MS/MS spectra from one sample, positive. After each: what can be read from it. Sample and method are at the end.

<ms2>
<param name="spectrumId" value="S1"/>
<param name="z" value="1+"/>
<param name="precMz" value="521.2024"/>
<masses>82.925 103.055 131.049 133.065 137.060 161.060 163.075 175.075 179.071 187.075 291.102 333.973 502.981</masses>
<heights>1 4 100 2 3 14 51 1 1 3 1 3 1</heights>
<ann>"" "C8H7+" "C9H7O+" "" "" "C10H9O2+" "C10H11O2+" "" "" "" "" "" ""</ann>
</ms2>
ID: The ion is C26H33O11+. (p = 1.00). RT 204 s.

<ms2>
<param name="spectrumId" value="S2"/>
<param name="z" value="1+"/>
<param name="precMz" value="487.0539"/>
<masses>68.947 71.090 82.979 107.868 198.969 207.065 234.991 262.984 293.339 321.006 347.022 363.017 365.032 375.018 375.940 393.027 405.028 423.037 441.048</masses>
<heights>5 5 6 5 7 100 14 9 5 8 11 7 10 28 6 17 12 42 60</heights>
<ann>"" "" "H3O3S+" "" "" "C11H11O4+" "C7H7O7S+" "" "" "C14H9O7S+" "C16H11O7S+" "C16H11O8S+" "C16H13O8S+" "C17H11O8S+" "" "C17H13O9S+ (C2H6O4 lost)" "C18H13O9S+ (CH6O4 lost)" "C18H15O10S+ (CH2O2 + H2O lost)" "C18H17O11S+ (CH2O2 lost)"</ann>
</ms2>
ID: Level 4: C19H19O13S+. RT 216 s.

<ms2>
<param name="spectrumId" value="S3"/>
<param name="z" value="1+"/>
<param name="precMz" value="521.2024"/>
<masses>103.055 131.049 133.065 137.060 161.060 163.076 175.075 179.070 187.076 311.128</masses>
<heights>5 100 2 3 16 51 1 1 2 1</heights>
<ann>"C8H7+" "C9H7O+" "" "" "C10H9O2+" "C10H11O2+" "" "" "" ""</ann>
</ms2>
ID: The ion is C26H33O11+. (p = 1.00). RT 227 s.

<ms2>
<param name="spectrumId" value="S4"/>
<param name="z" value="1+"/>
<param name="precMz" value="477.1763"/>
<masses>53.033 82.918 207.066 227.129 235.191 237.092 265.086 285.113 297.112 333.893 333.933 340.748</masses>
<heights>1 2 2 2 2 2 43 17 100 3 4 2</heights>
<ann>"" "" "" "" "" "" "C17H13O3+" "C17H17O4+" "C18H17O4+" "" "" ""</ann>
</ms2>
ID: The ion is C24H29O10+. (p = 0.96). RT 234 s.

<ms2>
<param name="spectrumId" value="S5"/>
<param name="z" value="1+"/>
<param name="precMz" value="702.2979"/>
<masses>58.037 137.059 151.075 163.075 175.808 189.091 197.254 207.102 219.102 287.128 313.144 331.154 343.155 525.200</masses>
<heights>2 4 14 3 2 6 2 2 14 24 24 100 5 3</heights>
<ann>"" "C8H9O2+" "C9H11O2+" "" "" "C12H13O2+" "" "" "C13H15O3+" "C17H19O4+" "C19H21O4+" "C19H23O5+" "C20H23O5+" ""</ann>
</ms2>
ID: Likely formula C32H44O16 ([M+NH4]+, ion C32H48NO16+). Likely class: 2-arylbenzofuran flavonoids. (p = 0.99). RT 236 s.

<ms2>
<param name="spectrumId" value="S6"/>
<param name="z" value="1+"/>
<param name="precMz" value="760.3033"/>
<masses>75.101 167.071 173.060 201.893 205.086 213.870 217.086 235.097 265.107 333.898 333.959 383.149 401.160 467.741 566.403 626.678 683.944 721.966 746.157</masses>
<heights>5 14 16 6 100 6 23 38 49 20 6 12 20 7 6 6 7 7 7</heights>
<ann>"" "C9H11O3+" "C11H9O2+" "" "C12H13O3+" "" "C13H13O3+" "C13H15O4+" "C14H17O5+" "" "" "C22H23O6+" "C22H25O7+" "" "" "" "" "" ""</ann>
</ms2>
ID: [M+NH4]+ of C34H46O18. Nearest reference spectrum Eleutheroside E, OC1C(Oc2c(OC)cc(C3OCC4C(c5cc(OC)c(OC6OC(CO)C(O)C(O)C6O)c(OC)c5)OCC34)cc2OC)OC(CO)C(O)C1O; the fit is partial, so an isomer is as likely. RT 238 s.

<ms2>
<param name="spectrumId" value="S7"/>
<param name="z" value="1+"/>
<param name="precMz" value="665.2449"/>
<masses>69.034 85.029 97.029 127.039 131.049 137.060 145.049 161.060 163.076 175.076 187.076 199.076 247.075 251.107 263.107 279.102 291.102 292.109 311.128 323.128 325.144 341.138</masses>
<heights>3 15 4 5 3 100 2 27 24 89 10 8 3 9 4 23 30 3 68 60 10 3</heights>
<ann>"" "C4H5O2+" "C5H5O2+" "C6H7O3+" "" "C8H9O2+" "" "C10H9O2+" "C10H11O2+" "C11H11O2+" "C12H11O2+" "C13H11O2+" "" "C17H15O2+" "C18H15O2+" "C18H15O3+" "C19H15O3+" "" "C19H19O4+" "C20H19O4+" "C20H21O4+" ""</ann>
</ms2>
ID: The ion is C32H41O15+. (p = 0.99). RT 239 s.

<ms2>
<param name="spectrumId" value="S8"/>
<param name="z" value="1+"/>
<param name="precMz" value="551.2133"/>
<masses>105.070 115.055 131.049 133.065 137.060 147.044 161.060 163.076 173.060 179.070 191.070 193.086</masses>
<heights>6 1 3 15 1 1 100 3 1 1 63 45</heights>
<ann>"C8H9+" "C9H7+" "C9H7O+" "C9H9O+" "C8H9O2+" "C9H7O2+" "C10H9O2+" "C10H11O2+" "" "C10H11O3+" "C11H11O3+" "C11H13O3+"</ann>
</ms2>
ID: Level 3: related to the [M+H-H2O]+ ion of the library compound, COc1ccc(C(OC2OC(CO)C(O)C(O)C2O)C(CO)Oc2ccc(C=CCO)cc2OC)cc1O, with +CH2O (+30.0106 Da). 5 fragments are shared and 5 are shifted. That gives C27H35O12+. The formula is firmer than the structure. RT 246 s.

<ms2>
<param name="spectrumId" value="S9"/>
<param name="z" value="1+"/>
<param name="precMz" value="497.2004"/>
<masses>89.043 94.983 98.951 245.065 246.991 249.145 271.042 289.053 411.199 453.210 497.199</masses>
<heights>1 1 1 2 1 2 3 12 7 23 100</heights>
<ann>"" "" "" "C8H14NaO7+" "" "" "C9H12NaO8+" "C9H14NaO9+" "C19H32NaO8+ (C3H2O3 lost)" "C21H34NaO9+ (CO2 lost)" "precursor"</ann>
</ms2>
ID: Likely formula C22H34O11 ([M+Na]+, ion C22H34NaO11+). (p = 0.94). RT 251 s.

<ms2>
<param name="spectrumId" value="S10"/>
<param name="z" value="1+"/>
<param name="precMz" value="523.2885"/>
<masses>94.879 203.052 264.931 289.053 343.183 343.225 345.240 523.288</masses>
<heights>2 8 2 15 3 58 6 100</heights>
<ann>"" "C6H12NaO6+" "" "C9H14NaO9+" "" "C20H32NaO3+" "C20H34NaO3+" "precursor"</ann>
</ms2>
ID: Likely formula C26H44O9 ([M+Na]+, ion C26H44NaO9+). (p = 0.94). RT 256 s.

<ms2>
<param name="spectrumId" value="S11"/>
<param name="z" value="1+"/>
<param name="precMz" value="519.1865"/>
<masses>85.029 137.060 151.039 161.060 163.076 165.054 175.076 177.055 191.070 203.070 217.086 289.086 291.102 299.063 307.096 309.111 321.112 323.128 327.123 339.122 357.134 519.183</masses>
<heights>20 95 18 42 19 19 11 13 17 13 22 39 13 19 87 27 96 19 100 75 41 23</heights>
<ann>"C4H5O2+" "C8H9O2+" "C8H7O3+" "C10H9O2+" "C10H11O2+" "C9H9O3+" "C11H11O2+" "C10H9O3+" "C11H11O3+" "C12H11O3+" "C13H13O3+" "" "C19H15O3+" "C9H15O11+" "C19H15O4+" "" "C20H17O4+" "C20H19O4+" "C19H19O5+" "C20H19O5+" "C20H21O6+" "precursor"</ann>
</ms2>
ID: The ion is C26H31O11+. (p = 0.98). RT 257 s.

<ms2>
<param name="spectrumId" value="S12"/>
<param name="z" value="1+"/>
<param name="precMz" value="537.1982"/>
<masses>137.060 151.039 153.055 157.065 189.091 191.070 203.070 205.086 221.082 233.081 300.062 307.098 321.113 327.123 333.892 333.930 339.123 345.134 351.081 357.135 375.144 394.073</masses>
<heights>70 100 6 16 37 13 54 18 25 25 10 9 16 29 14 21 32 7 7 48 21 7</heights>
<ann>"C8H9O2+" "C8H7O3+" "C8H9O3+" "C11H9O+" "C12H13O2+" "C11H11O3+" "C12H11O3+" "C12H13O3+" "C12H13O4+" "C13H13O4+" "" "" "" "C19H19O5+" "" "" "C20H19O5+" "C19H21O6+" "" "C20H21O6+" "C20H23O7+" ""</ann>
</ms2>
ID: Likely formula C26H32O12 ([M+H]+, ion C26H33O12+). Likely class: Lignan glycosides. (p = 0.97). RT 258 s.
Chance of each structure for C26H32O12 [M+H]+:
  0.22 1-Hydroxypinoresinol 1-O-glucoside, COc1cc(C2OCC3(OC4OC(CO)C(O)C(O)C4O)C(c4ccc(O)c(OC)c4)OCC23)ccc1O
  0.07 COc1cc(C2OCC(C(=O)c3ccc(OC4OC(CO)C(O)C(O)C4O)c(OC)c3)C2CO)ccc1O
  0.71 none of these

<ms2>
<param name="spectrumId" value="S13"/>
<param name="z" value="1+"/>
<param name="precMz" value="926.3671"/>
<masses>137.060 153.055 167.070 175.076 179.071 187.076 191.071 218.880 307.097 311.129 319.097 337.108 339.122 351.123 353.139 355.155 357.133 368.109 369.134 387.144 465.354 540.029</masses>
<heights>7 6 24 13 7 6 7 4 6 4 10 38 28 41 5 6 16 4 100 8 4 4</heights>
<ann>"C8H9O2+" "C8H9O3+" "C9H11O3+" "C11H11O2+" "C10H11O3+" "C12H11O2+" "C11H11O3+" "" "C19H15O4+" "C19H19O4+" "C20H15O4+" "C20H17O5+" "C20H19O5+" "C21H19O5+" "C21H21O5+" "C21H23O5+" "C20H21O6+" "C27H14NO+" "C21H21O6+" "C21H23O7+" "C35H45+" "C20H14NO17+"</ann>
</ms2>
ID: Likely formula C43H56O21 ([M+NH4]+, ion C43H60NO21+). (p = 0.93). RT 259 s.

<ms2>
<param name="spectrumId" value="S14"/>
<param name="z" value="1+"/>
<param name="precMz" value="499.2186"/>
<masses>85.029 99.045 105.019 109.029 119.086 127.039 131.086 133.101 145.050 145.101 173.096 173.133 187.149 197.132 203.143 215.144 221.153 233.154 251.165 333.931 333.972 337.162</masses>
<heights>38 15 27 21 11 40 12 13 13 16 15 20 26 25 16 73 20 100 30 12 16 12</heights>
<ann>"C4H5O2+" "C5H7O2+" "C3H5O4+" "C6H5O2+" "C9H11+" "C6H7O3+" "C10H11+" "C10H13+" "C6H9O4+" "C11H13+" "C12H13O+" "C13H17+" "C14H19+" "" "C14H19O+" "C15H19O+" "C14H21O2+" "C15H21O2+" "C15H23O3+" "" "" ""</ann>
</ms2>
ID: Likely formula C24H34O11 ([M+H]+, ion C24H35O11+). (p = 0.93). RT 277 s.

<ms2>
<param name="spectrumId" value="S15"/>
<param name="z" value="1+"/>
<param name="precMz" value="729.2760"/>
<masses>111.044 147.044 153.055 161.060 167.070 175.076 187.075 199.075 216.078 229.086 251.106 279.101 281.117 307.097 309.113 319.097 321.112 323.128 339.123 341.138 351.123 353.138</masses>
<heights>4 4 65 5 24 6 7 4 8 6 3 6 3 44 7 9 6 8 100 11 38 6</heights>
<ann>"" "C9H7O2+" "C8H9O3+" "C10H9O2+" "C9H11O3+" "C11H11O2+" "C12H11O2+" "" "" "C14H13O3+" "" "C18H15O3+" "" "C19H15O4+" "C19H17O4+" "C20H15O4+" "C20H17O4+" "C20H19O4+" "C20H19O5+" "C20H21O5+" "C21H19O5+" "C21H21O5+"</ann>
</ms2>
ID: The ion is C37H45O15+. (p = 0.92). RT 282 s.

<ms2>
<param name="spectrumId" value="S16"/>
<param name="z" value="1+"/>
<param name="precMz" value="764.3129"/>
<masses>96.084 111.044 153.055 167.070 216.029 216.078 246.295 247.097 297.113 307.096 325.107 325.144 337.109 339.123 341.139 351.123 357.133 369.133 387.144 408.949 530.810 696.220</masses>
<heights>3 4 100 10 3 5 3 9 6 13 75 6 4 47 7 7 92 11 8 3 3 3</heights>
<ann>"" "" "C8H9O3+" "C9H11O3+" "" "" "" "C14H15O4+" "C18H17O4+" "C19H15O4+" "C19H17O5+" "C20H21O4+" "" "C20H19O5+" "C20H21O5+" "C21H19O5+" "C20H21O6+" "C21H21O6+" "C21H23O7+" "" "" ""</ann>
</ms2>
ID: Likely formula C37H46O16 ([M+NH4]+, ion C37H50NO16+). (p = 0.98). RT 282 s.
Chance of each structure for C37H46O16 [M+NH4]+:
  0.13 COc1cc(C(O)C(CO)Oc2c(OC)cc(C3Oc4c(OC)cc(C=CCO)cc4C3COC3OC(CO)C(O)C(O)C3O)cc2OC)ccc1O
  0.03 COc1cc(C(O)C(CO)Oc2c(OC)cc(C3Oc4c(OC)cc(C=CCO)cc4C3CO)cc2OC)ccc1OC1OC(CO)C(O)C(O)C1O (in silico)
  0.84 none of these

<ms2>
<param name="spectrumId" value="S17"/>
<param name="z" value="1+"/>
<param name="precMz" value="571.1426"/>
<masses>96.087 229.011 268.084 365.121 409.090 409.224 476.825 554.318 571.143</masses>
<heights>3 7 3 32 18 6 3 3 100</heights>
<ann>"" "C10H6NaO5+" "" "C16H22NaO8+" "C20H18NaO8+" "" "" "" "precursor"</ann>
</ms2>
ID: Likely formula C26H28O13 ([M+Na]+, ion C26H28NaO13+). Likely class: Coumarinolignans. (p = 0.97). RT 284 s.

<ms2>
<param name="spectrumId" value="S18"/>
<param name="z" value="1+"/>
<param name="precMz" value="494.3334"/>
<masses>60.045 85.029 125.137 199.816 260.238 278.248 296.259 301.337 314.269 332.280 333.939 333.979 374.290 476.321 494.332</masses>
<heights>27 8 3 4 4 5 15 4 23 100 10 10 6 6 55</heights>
<ann>"C2H6NO+" "C4H5O2+" "" "" "C18H30N+" "" "C18H34NO2+" "" "C18H36NO3+" "C18H38NO4+" "" "" "C20H40NO5+" "C24H46NO8+ (H2O lost)" "precursor"</ann>
</ms2>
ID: Likely formula C24H47NO9 ([M+H]+, ion C24H48NO9+). Likely class: Fatty Acyls. (p = 0.96). RT 289 s.

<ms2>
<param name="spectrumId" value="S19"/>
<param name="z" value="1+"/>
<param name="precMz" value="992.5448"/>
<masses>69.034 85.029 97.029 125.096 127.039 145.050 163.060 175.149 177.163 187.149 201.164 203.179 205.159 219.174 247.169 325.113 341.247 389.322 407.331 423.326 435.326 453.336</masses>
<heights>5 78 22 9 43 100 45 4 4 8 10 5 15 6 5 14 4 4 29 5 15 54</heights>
<ann>"C4H5O+" "C4H5O2+" "C5H5O2+" "C8H13O+" "C6H7O3+" "C6H9O4+" "C6H11O5+" "C13H19+" "C13H21+" "C14H19+" "C15H21+" "C15H23+" "C14H21O+" "C15H23O+" "C16H23O2+" "C12H21O10+" "C23H33O2+" "C29H41+" "C29H43O+" "C29H43O2+" "C30H43O2+" "C30H45O3+"</ann>
</ms2>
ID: Likely formula C48H78O20 ([M+NH4]+, ion C48H82NO20+). (p = 0.97). RT 291 s.

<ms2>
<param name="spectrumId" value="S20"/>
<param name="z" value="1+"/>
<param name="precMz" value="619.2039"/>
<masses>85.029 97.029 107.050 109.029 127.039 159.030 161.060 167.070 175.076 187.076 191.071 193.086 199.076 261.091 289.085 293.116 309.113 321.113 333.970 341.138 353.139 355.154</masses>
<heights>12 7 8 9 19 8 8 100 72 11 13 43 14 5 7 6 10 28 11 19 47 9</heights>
<ann>"C4H5O2+" "C5H5O2+" "C7H7O+" "C6H5O2+" "C6H7O3+" "C6H7O5+" "C10H9O2+" "C9H11O3+" "C11H11O2+" "C12H11O2+" "C11H11O3+" "C11H13O3+" "C13H11O2+" "C18H13O2+" "" "C19H17O3+" "C19H17O4+" "C20H17O4+" "" "C20H21O5+" "C21H21O5+" "C21H23O5+"</ann>
</ms2>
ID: The ion is C30H35O14+. Likely class: 2-arylbenzofuran flavonoids. (p = 0.94). RT 294 s.

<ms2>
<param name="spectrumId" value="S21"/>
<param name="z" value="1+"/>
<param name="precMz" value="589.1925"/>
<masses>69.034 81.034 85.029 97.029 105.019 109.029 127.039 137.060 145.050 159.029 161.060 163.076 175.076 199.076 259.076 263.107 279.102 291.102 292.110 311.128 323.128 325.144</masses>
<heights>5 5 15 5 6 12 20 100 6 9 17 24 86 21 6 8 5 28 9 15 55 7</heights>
<ann>"C4H5O+" "C5H5O+" "C4H5O2+" "C5H5O2+" "C3H5O4+" "C6H5O2+" "C6H7O3+" "C8H9O2+" "C6H9O4+" "C6H7O5+" "C10H9O2+" "C10H11O2+" "C11H11O2+" "C13H11O2+" "C18H11O2+" "C18H15O2+" "C18H15O3+" "C19H15O3+" "" "C19H19O4+" "C20H19O4+" "C20H21O4+"</ann>
</ms2>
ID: The ion is C29H33O13+. (p = 0.99). RT 297 s.

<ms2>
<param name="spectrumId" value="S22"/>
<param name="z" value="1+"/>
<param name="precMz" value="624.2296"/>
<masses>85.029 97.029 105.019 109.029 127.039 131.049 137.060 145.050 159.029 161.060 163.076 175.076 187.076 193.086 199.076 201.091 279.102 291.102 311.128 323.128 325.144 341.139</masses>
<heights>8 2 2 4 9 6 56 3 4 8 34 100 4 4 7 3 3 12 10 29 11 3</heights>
<ann>"C4H5O2+" "" "" "C6H5O2+" "C6H7O3+" "C9H7O+" "C8H9O2+" "" "" "C10H9O2+" "C10H11O2+" "C11H11O2+" "" "" "C13H11O2+" "" "" "C19H15O3+" "C19H19O4+" "C20H19O4+" "C20H21O4+" ""</ann>
</ms2>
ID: Likely formula C29H34O14 ([M+NH4]+, ion C29H38NO14+). (p = 0.98). RT 297 s.

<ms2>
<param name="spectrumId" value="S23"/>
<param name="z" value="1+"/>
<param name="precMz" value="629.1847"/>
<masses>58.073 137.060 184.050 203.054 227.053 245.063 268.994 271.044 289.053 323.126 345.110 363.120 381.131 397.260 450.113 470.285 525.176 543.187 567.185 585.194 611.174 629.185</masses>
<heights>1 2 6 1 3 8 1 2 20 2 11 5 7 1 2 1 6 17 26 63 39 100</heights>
<ann>"" "" "" "" "C8H12NaO6+" "C8H14NaO7+" "" "" "C9H14NaO9+" "" "C20H18NaO4+" "C20H20NaO5+" "C20H22NaO6+" "" "" "" "" "" "C28H32NaO11+ (CH2O3 lost)" "C28H34NaO12+ (CO2 lost)" "C29H32NaO13+ (H2O lost)" "precursor"</ann>
</ms2>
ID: Likely formula C29H34O14 ([M+Na]+, ion C29H34NaO14+). (p = 0.96). RT 298 s.

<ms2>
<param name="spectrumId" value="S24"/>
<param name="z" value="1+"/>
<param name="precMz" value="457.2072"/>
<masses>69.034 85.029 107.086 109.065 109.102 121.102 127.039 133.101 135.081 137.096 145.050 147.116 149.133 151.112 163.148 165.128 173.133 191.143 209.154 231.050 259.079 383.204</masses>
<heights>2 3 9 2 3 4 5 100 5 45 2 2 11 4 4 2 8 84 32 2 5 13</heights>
<ann>"" "" "C8H11+" "" "" "C9H13+" "C6H7O3+" "C10H13+" "C9H11O+" "C9H13O+" "" "" "C11H17+" "C10H15O+" "C12H19+" "" "C13H17+" "C13H19O+" "C13H21O2+" "" "" ""</ann>
</ms2>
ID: Likely formula C22H32O10 ([M+H]+, ion C22H33O10+). Likely class: Fatty Acyls. (p = 0.98). RT 299 s.
Chance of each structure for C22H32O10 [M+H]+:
  0.19 CC1=CC(=O)CC(C)(C)C1C=CC(C)OC1OC(COC(=O)CC(=O)O)C(O)C(O)C1O (in silico)
  0.81 none of these

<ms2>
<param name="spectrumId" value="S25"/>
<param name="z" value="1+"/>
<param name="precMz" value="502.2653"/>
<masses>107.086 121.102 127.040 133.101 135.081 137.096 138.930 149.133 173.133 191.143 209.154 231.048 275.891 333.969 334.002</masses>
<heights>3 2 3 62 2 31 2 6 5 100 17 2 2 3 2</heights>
<ann>"" "" "" "C10H13+" "" "C9H13O+" "" "C11H17+" "C13H17+" "C13H19O+" "C13H21O2+" "" "" "" ""</ann>
</ms2>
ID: Likely formula C24H36O10 ([M+NH4]+, ion C24H40NO10+). (p = 0.99). RT 301 s.

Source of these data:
Organism: Nicotiana tabacum
Instrument: Orbitrap Fusion
Setting: botanical garden, adult live plants
Material: stem
Data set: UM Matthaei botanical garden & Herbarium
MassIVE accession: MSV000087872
